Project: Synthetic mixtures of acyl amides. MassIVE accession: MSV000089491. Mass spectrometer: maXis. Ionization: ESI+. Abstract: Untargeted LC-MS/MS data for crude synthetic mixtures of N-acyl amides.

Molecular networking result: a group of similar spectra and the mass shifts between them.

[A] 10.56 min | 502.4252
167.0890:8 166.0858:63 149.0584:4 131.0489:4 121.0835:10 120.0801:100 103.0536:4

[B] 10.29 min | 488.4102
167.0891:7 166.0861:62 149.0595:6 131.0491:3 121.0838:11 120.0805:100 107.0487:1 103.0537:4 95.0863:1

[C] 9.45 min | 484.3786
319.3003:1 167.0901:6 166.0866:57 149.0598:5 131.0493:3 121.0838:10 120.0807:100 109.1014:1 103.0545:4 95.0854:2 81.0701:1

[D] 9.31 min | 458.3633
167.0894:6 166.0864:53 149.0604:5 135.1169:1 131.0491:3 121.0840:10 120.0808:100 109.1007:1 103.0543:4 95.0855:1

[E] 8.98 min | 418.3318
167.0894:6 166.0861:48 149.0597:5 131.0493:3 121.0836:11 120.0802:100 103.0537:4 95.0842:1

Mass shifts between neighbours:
E to B: +70.0785, +C5H10
E to A: +84.0934, +C6H12
E to D: +40.0316, +C3H4
E to C: +66.0468, +C5H6

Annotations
E: Neutral formula C26H43NO3 ([M+H]+); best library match Phe-C17:0, SMILES CCCCCCCCCCCCCCCCC(=O)NC(Cc1ccccc1)C(=O)O. Chain, branch and double-bond positions are not determined.
B: [M+H]+, C31H53NO3, CCCCCCCCCCCCCCCCCCCCCC(=O)NC(Cc1ccccc1)C(=O)O, Phe-C22:0 [level 2] Branching and double-bond position are not determined by this spectrum.
A: Level 2: C32H55NO3 | [M+H]+ | CCCCCCCCCCCCCCCCCCCCCCC(=O)NC(Cc1ccccc1)C(=O)O Chain isomers are possible.
D: Ion formula C29H48NO3+; adduct and structure open. Likely class: Carboxylic acids and derivatives.
C: [M+H]+ of FA 22:2 amide of phenylalanine, C31H49NO3; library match, given at the level the spectrum supports. (N-acyl amide)
